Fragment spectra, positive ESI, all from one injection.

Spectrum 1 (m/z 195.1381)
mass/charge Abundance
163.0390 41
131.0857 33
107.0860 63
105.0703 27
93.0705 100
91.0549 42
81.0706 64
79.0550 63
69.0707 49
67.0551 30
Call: Ion formula C12H19O2+; adduct and structure open. (p = 1.00). Energy setting: 27.5.

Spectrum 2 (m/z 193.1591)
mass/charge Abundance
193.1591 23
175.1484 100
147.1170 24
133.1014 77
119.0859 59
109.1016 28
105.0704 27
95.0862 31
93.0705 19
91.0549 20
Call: Ion formula C13H21O+; adduct and structure open. (p = 1.00). Energy setting: 27.5.

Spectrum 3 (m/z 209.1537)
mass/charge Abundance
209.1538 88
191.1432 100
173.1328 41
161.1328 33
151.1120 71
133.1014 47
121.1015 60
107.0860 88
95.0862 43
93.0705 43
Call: Ion formula C13H21O2+; adduct and structure open. (p = 1.00). Energy setting: 27.5.

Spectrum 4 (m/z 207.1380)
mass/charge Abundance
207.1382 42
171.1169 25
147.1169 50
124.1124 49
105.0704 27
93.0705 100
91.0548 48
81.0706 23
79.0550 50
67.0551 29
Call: Ion formula C13H19O2+; adduct and structure open. (p = 1.00). Energy setting: 27.5.

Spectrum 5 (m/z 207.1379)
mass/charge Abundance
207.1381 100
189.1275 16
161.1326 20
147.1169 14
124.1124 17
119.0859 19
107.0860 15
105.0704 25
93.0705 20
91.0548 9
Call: Ion formula C13H19O2+; adduct and structure open. (p = 1.00). Energy setting: 27.5.

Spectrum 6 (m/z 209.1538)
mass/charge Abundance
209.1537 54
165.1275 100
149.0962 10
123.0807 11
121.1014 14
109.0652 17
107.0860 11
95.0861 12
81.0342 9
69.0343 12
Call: Ion formula C13H21O2+; adduct and structure open. (p = 1.00). Energy setting: 27.5.

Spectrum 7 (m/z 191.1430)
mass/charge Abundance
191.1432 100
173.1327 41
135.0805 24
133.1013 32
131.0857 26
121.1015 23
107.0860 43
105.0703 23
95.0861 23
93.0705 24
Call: Ion formula C13H19O+; adduct and structure open. (p = 1.00). Energy setting: 27.5.

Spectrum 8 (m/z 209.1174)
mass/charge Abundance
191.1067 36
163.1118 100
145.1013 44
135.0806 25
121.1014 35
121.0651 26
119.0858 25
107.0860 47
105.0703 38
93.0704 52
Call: Ion formula C12H17O3+; adduct and structure open. (p = 1.00). Energy setting: 27.5.

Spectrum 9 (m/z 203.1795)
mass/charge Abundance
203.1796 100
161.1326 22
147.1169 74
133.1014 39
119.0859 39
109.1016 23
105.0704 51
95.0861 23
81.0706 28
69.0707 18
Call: Ion formula C15H23+; adduct and structure open. (p = 1.00). Energy setting: 27.5.

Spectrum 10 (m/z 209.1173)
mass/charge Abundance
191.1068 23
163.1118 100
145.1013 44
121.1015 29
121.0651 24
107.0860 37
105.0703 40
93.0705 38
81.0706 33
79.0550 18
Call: Ion formula C12H17O3+; adduct and structure open. (p = 1.00). Energy setting: 27.5.

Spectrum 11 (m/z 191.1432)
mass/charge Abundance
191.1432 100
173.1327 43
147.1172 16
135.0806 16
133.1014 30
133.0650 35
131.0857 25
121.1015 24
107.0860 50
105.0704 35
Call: Ion formula C13H19O+; adduct and structure open. (p = 1.00). Energy setting: 27.5.
Candidates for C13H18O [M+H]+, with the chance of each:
- 4-(2,6,6-trimethylcyclohex-2-en-1-ylidene)but-3-en-2-one, CC(=O)C=C=C1C(C)=CCCC1(C)C, p=25%
- 4-(6,6-dimethyl-2-bicyclo[3.1.1]hept-2-enyl)but-3-en-2-one, CC(=O)C=CC1=CCC2CC1C2(C)C, p=7%
- 6,10-dimethylundeca-3,5,7,9-tetraen-2-one, CC(=O)C=CC=C(C)C=CC=C(C)C, p=4%
- CC(=O)C=CC1=C(C)CC2C1C2(C)C, p=4%
- something else, p=60%

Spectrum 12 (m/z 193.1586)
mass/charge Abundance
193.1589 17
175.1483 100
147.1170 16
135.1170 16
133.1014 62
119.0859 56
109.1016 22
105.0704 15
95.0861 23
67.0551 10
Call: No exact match. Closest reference: 12-Hydroxy lauric acid, O=C(O)CCCCCCCCCCCO ([M+H-2H2O]+ 181.1587), shifted by +12.0000 (+C). (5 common, 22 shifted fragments) That gives C13H21O+. The link is tentative. Energy setting: 27.5.

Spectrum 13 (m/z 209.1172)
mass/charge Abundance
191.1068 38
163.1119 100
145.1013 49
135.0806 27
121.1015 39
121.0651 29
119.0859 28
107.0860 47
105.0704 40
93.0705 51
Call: Ion formula C12H17O3+; adduct and structure open. (p = 1.00). Energy setting: 27.5.

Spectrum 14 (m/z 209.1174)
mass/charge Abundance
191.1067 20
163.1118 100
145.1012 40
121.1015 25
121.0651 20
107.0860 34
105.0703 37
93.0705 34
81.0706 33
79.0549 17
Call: Ion formula C12H17O3+; adduct and structure open. (p = 1.00). Energy setting: 27.5.

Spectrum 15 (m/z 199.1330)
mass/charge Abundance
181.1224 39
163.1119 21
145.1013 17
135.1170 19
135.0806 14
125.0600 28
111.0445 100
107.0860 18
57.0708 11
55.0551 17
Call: Ion formula C11H19O3+; adduct and structure open. (p = 1.00). Energy setting: 27.5.

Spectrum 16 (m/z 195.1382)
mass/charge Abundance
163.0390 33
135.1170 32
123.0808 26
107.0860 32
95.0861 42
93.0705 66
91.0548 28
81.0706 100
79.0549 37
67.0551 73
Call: Ion formula C12H19O2+; adduct and structure open. (p = 1.00). Energy setting: 27.5.

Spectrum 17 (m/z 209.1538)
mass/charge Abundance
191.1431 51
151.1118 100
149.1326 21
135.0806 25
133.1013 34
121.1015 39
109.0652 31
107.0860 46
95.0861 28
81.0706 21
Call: Ion formula C13H21O2+; adduct and structure open. (p = 1.00). Energy setting: 27.5.

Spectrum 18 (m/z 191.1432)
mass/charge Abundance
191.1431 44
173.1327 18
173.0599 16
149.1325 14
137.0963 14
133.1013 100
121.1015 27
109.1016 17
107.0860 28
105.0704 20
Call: Ion formula C13H19O+; adduct and structure open. (p = 1.00). Energy setting: 27.5.

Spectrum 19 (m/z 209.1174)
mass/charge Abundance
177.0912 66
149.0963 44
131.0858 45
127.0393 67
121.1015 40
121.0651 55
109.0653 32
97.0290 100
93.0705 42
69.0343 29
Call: Ion formula C12H17O3+; adduct and structure open. (p = 0.99). Energy setting: 27.5.

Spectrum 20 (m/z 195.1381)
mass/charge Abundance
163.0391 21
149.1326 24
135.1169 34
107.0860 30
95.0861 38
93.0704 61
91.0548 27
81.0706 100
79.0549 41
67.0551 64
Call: Ion formula C12H19O2+; adduct and structure open. (p = 1.00). Energy setting: 27.5.

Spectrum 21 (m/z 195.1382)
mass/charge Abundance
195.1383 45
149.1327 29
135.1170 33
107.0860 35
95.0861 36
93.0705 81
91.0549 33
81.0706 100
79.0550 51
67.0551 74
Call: Ion formula C12H19O2+; adduct and structure open. (p = 1.00). Energy setting: 27.5.

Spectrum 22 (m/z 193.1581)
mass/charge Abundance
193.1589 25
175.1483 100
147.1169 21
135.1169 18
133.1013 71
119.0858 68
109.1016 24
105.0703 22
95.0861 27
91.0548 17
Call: Ion formula C13H21O+; adduct and structure open. (p = 1.00). Energy setting: 27.5.

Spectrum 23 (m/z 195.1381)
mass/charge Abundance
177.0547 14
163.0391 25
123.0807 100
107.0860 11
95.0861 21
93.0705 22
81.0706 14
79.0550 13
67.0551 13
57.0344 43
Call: Ion formula C12H19O2+; adduct and structure open. (p = 1.00). Energy setting: 27.5.

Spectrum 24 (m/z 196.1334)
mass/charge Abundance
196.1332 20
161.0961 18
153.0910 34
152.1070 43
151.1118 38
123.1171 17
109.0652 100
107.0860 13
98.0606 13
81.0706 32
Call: Ion formula C11H18NO2+; adduct and structure open. (p = 1.00). Energy setting: 27.5.

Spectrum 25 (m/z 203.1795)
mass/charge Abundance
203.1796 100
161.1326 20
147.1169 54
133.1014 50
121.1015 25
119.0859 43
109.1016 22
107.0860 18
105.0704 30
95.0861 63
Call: Ion formula C15H23+; adduct and structure open. (p = 1.00). Energy setting: 27.5.

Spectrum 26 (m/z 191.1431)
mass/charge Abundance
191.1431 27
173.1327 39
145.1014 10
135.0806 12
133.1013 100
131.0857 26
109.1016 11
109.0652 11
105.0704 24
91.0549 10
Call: Ion formula C13H19O+; adduct and structure open. (p = 1.00). Energy setting: 27.5.

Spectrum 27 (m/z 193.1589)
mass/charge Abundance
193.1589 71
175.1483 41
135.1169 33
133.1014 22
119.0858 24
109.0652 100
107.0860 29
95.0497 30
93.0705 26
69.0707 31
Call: Ion formula C13H21O+; adduct and structure open. (p = 1.00). Energy setting: 27.5.
Candidates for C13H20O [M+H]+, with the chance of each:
- Ionone, CC(=O)C=CC1C(C)=CCCC1(C)C, p=39%
- pseudoionone, CC(=O)C=CC=C(C)CCC=C(C)C, p=10%
- 7-methyl-4-propan-2-yl-1,3,3a,4,5,7a-hexahydroinden-2-one, CC1=CCC(C(C)C)C2CC(=O)CC12, p=4%
- something else, p=47%

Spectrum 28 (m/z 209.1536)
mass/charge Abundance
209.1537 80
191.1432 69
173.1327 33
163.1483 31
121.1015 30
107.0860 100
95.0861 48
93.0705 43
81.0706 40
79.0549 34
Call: Ion formula C13H21O2+; adduct and structure open. (p = 1.00). Energy setting: 27.5.

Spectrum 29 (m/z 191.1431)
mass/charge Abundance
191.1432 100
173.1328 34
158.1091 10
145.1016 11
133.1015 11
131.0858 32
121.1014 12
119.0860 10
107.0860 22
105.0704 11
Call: Ion formula C13H19O+; adduct and structure open. (p = 1.00). Energy setting: 27.5.

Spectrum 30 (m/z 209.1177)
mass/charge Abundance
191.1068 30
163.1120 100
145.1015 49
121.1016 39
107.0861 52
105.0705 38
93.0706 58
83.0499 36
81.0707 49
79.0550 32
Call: Ion formula C12H17O3+; adduct and structure open. (p = 1.00). Energy setting: 27.5.

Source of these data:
Organism listed for the study: Sedum alfredii
MS platform: Q Exactive
Study: Reference metabolome of Sedum alfredii, several tissues, redundant spectra removed
